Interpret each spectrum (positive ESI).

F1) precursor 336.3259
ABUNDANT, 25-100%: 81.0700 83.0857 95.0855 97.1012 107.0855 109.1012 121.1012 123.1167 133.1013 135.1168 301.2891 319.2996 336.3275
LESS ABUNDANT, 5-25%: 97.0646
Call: Ion C22H42NO+, likely [M+H]+ of C22H41NO; structure open. tR 681 s.
Fragment ions: 336.3275 C22H42NO+ precursor; 319.2996 C22H39O+ loss of NH3; 301.2891 C22H37+ loss of H2O + NH3; 135.1168 C10H15+; 133.1013 C10H13+; 123.1167 C9H15+; 121.1012 C9H13+; 109.1012 C8H13+; 107.0855 C8H11+; 97.1012 C7H13+; 97.0646 C6H9O+; 95.0855 C7H11+; 83.0857 C6H11+; 81.0700 C6H9+

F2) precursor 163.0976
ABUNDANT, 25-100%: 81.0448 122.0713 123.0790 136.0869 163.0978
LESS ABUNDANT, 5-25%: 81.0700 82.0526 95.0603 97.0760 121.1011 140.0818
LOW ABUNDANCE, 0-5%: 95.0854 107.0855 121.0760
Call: Composition C8H11N4+; not identified further. tR 686 s.
Fragment ions: 163.0978 C8H11N4+ precursor; 136.0869 C7H10N3+ loss of HCN; 123.0790 C6H9N3+•; 122.0713 C6H8N3+ loss of C2H3N; 121.0760 C7H9N2+ loss of CH2N2; 97.0760 C5H9N2+ loss of C3H2N2; 95.0603 C5H7N2+ loss of C3H4N2; 81.0700 C6H9+ loss of C2H2N4; 81.0448 C4H5N2+ loss of C4H6N2

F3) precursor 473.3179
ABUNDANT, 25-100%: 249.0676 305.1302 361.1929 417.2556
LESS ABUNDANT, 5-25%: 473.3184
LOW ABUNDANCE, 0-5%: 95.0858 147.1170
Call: Ion C29H46O3P+, likely [M+H]+ of C29H45O3P; structure open. Likely class: Benzene and substituted derivatives. tR 714 s.
Structure candidates for C29H45O3P [M+H]+, most likely first: CC(C)(C)c1ccc(OP(C)(=O)Oc2ccc(C(C)(C)C)cc2C(C)(C)C)c(C(C)(C)C)c1 (0.25); bis(2,4-ditert-butylphenyl) methyl phosphite, COP(Oc1ccc(C(C)(C)C)cc1C(C)(C)C)Oc1ccc(C(C)(C)C)cc1C(C)(C)C (0.14); Cc1cc(C(C)(C)C)c(OP(O)Oc2ccc(C(C)(C)C)cc2C(C)(C)C)c(C(C)(C)C)c1 (0.11); not listed (0.50)
Fragment ions: 473.3184 C29H46O3P+ precursor; 417.2556 C25H38O3P+ loss of C4H8; 361.1929 C21H30O3P+ loss of C8H16; 305.1302 C17H22O3P+ loss of C12H24; 249.0676 C13H14O3P+

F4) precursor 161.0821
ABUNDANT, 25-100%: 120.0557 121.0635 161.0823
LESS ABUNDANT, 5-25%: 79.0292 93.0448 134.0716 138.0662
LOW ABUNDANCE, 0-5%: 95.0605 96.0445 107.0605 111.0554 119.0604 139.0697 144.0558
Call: Composition C8H9N4+; not identified further. tR 756 s.
Fragment ions: 161.0823 C8H9N4+ precursor; 134.0716 C7H8N3+ loss of HCN; 121.0635 C6H7N3+•; 120.0557 C6H6N3+ loss of C2H3N; 93.0448 C5H5N2+ loss of C3H4N2; 79.0292 C4H3N2+ loss of C4H6N2

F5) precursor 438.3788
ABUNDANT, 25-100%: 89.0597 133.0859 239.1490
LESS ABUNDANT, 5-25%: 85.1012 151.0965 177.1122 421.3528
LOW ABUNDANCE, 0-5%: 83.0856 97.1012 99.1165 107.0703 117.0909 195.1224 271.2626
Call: Ion C23H52NO6+, likely [M+NH4]+ of C23H48O6; structure open. Likely class: Organooxygen compounds. tR 665 s.
Structure candidates for C23H48O6 [M+NH4]+, most likely first: 2-[2-[2-[2-(2-tridecoxyethoxy)ethoxy]ethoxy]ethoxy]ethanol, CCCCCCCCCCCCCOCCOCCOCCOCCOCCO (0.30); not listed (0.70)
Fragment ions: 421.3528 C23H49O6+ loss of NH3; 239.1490 C10H23O6+ loss of C13H29N; 195.1224 C8H19O5+; 151.0965 C6H15O4+; 85.1012 C6H13+

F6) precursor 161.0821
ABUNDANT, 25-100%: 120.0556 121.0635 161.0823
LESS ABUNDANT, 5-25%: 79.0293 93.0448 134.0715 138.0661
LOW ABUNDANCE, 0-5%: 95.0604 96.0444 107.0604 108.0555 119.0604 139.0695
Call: Composition C8H9N4+; not identified further. tR 680 s.
Fragment ions: 161.0823 C8H9N4+ precursor; 134.0715 C7H8N3+ loss of HCN; 121.0635 C6H7N3+•; 120.0556 C6H6N3+ loss of C2H3N; 93.0448 C5H5N2+ loss of C3H4N2; 79.0293 C4H3N2+ loss of C4H6N2

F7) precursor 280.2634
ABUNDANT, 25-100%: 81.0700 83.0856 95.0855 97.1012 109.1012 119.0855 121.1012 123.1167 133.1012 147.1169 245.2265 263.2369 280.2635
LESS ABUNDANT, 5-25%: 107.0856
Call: Composition C18H34NO+; not identified further. Likely class: Fatty Acyls. tR 679 s.
Fragment ions: 280.2635 C18H34NO+ precursor; 263.2369 C18H31O+ loss of NH3; 245.2265 C18H29+ loss of H2O + NH3; 147.1169 C11H15+ loss of C7H19NO; 133.1012 C10H13+ loss of C8H21NO; 123.1167 C9H15+ loss of C9H19NO; 121.1012 C9H13+ loss of C9H21NO; 119.0855 C9H11+ loss of C9H23NO; 109.1012 C8H13+ loss of C10H21NO; 107.0856 C8H11+ loss of C10H23NO; 97.1012 C7H13+ loss of C11H21NO; 95.0855 C7H11+ loss of C11H23NO; 83.0856 C6H11+ loss of C12H23NO; 81.0700 C6H9+ loss of C12H25NO

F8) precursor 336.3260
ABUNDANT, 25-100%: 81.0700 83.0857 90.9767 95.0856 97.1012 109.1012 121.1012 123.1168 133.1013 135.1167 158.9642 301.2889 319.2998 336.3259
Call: Ion C22H42NO+, likely [M+H]+ of C22H41NO; structure open. tR 741 s.
Fragment ions: 336.3259 C22H42NO+ precursor; 319.2998 C22H39O+ loss of NH3; 301.2889 C22H37+ loss of H2O + NH3; 135.1167 C10H15+; 133.1013 C10H13+; 123.1168 C9H15+; 121.1012 C9H13+; 109.1012 C8H13+; 97.1012 C7H13+; 95.0856 C7H11+; 83.0857 C6H11+; 81.0700 C6H9+

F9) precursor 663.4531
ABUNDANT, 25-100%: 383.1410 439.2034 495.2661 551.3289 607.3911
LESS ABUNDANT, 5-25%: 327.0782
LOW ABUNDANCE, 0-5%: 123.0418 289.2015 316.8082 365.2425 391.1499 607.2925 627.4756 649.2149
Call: [M+H]+, C42H63O4P, CC(C)(C)c1ccc(OP(=O)(Oc2ccc(C(C)(C)C)cc2C(C)(C)C)Oc2ccc(C(C)(C)C)cc2C(C)(C)C)c(C(C)(C)C)c1, Tris(2,4-di-tert-butylphenyl)phosphate [level 2]. tR 721 s.
Fragment ions: 607.3911 C38H56O4P+ loss of C4H8; 551.3289 C34H48O4P+ loss of C8H16; 495.2661 C30H40O4P+ loss of C12H24; 439.2034 C26H32O4P+; 383.1410 C22H24O4P+

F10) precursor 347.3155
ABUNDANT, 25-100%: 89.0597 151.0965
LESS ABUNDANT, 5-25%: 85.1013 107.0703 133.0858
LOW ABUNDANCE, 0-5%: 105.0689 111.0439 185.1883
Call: Composition C20H43O4+; not identified further. Likely class: Organooxygen compounds. tR 685 s.
Fragment ions: 151.0965 C6H15O4+ loss of C14H28; 107.0703 C4H11O3+; 85.1013 C6H13+

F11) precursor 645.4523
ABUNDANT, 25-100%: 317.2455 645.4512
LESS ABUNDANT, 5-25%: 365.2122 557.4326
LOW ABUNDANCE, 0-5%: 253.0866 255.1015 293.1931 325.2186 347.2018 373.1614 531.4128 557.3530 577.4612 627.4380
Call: No confident match or formula. tR 712 s.

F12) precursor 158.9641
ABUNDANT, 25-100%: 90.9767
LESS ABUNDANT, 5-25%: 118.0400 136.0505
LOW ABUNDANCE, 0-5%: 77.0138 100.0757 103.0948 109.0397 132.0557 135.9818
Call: Unassigned. tR 740 s.

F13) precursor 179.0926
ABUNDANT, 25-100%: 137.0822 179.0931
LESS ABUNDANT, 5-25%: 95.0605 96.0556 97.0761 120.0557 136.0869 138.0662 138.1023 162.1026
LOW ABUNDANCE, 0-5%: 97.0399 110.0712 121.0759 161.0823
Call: Composition C8H11N4O+; not identified further. tR 757 s.
Fragment ions: 179.0931 C8H11N4O+ precursor; 138.0662 C6H8N3O+ loss of C2H3N; 137.0822 C6H9N4+ loss of C2H2O; 136.0869 C7H10N3+ loss of HNCO; 121.0759 C7H9N2+ loss of CH2N2O; 120.0557 C6H6N3+ loss of C2H5NO; 97.0761 C5H9N2+ loss of C3H2N2O; 97.0399 C4H5N2O+ loss of C4H6N2; 96.0556 C4H6N3+ loss of C4H5NO; 95.0605 C5H7N2+ loss of C3H4N2O

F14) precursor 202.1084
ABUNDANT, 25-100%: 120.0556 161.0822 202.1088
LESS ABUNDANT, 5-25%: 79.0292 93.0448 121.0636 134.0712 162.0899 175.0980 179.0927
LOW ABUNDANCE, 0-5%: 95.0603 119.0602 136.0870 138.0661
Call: Composition C10H12N5+; not identified further. tR 687 s.
Fragment ions: 202.1088 C10H12N5+ precursor; 175.0980 C9H11N4+ loss of HCN; 161.0822 C8H9N4+ loss of C2H3N; 134.0712 C7H8N3+ loss of C3H4N2; 120.0556 C6H6N3+ loss of C4H6N2; 93.0448 C5H5N2+ loss of C5H7N3; 79.0292 C4H3N2+ loss of C6H9N3

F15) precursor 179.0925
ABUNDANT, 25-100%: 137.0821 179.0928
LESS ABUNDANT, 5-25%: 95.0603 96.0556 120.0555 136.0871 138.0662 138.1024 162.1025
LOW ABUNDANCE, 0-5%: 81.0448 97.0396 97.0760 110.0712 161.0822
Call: Composition C8H11N4O+; not identified further. tR 686 s.
Fragment ions: 179.0928 C8H11N4O+ precursor; 161.0822 C8H9N4+ loss of H2O; 138.0662 C6H8N3O+ loss of C2H3N; 137.0821 C6H9N4+ loss of C2H2O; 136.0871 C7H10N3+ loss of HNCO; 120.0555 C6H6N3+ loss of C2H5NO; 110.0712 C5H8N3+ loss of C3H3NO; 97.0396 C4H5N2O+ loss of C4H6N2; 96.0556 C4H6N3+ loss of C4H5NO; 95.0603 C5H7N2+ loss of C3H4N2O

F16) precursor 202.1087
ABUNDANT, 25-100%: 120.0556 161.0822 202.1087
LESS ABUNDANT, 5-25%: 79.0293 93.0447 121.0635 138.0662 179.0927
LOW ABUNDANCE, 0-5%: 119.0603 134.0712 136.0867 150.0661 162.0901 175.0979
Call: Composition C10H12N5+; not identified further. tR 749 s.
Fragment ions: 202.1087 C10H12N5+ precursor; 161.0822 C8H9N4+ loss of C2H3N; 134.0712 C7H8N3+ loss of C3H4N2; 120.0556 C6H6N3+ loss of C4H6N2; 93.0447 C5H5N2+ loss of C5H7N3; 79.0293 C4H3N2+ loss of C6H9N3

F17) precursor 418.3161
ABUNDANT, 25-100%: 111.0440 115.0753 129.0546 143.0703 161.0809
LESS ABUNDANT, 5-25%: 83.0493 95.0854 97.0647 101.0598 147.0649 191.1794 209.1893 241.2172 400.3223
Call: Ion C22H44NO6+, likely [M+NH4]+ of C22H40O6; structure open. Likely class: Fatty Acyls. tR 667 s.
Fragment ions: 209.1893 C14H25O+; 191.1794 C14H23+; 161.0809 C7H13O4+; 147.0649 C6H11O4+; 143.0703 C7H11O3+; 129.0546 C6H9O3+; 115.0753 C6H11O2+; 111.0440 C6H7O2+; 101.0598 C5H9O2+; 97.0647 C6H9O+; 95.0854 C7H11+; 83.0493 C5H7O+

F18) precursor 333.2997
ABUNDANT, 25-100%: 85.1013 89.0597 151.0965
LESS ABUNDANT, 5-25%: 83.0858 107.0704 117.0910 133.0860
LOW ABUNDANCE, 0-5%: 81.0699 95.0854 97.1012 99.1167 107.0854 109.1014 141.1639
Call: Composition C19H41O4+; not identified further. Likely class: Organooxygen compounds. tR 670 s.
Fragment ions: 151.0965 C6H15O4+ loss of C13H26; 117.0910 C6H13O2+; 107.0704 C4H11O3+; 95.0854 C7H11+; 85.1013 C6H13+; 83.0858 C6H11+

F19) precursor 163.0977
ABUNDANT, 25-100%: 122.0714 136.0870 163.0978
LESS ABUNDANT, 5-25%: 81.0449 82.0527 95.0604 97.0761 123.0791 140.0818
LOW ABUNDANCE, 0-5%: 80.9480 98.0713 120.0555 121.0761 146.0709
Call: Composition C8H11N4+; not identified further. tR 742 s.
Fragment ions: 163.0978 C8H11N4+ precursor; 136.0870 C7H10N3+ loss of HCN; 123.0791 C6H9N3+•; 122.0714 C6H8N3+ loss of C2H3N; 97.0761 C5H9N2+ loss of C3H2N2; 95.0604 C5H7N2+ loss of C3H4N2; 81.0449 C4H5N2+ loss of C4H6N2

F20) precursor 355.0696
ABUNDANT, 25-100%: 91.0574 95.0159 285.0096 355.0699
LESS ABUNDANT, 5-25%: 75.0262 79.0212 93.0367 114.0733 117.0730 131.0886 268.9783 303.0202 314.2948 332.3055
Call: Unassigned. tR 672 s.

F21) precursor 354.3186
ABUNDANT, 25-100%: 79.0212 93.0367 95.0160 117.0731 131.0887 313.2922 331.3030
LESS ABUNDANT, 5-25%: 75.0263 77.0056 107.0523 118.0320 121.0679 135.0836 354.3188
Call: No confident match or formula. tR 727 s.

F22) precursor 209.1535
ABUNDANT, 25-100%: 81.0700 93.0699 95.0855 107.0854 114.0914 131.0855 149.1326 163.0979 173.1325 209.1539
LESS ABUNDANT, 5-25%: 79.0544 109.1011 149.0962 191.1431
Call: Composition C13H21O2+; not identified further. tR 688 s.
Fragment ions: 209.1539 C13H21O2+ precursor; 191.1431 C13H19O+ loss of H2O; 173.1325 C13H17+ loss of 2 H2O; 149.1326 C11H17+ loss of C2H4O2; 149.0962 C10H13O+ loss of C3H8O; 131.0855 C10H11+ loss of C3H10O2; 109.1011 C8H13+ loss of C5H8O2; 107.0854 C8H11+ loss of C5H10O2; 95.0855 C7H11+ loss of C6H10O2; 93.0699 C7H9+ loss of C6H12O2; 81.0700 C6H9+ loss of C7H12O2; 79.0544 C6H7+ loss of C7H14O2

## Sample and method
Source given for the study: environmental samples
Acquired on: Q Exactive
Study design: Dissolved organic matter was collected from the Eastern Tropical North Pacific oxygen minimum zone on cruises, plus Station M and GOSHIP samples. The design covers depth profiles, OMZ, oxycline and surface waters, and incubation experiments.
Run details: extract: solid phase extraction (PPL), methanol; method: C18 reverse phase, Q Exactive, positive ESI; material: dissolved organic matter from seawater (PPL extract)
Project: Lab ETNP 2017 and 2018
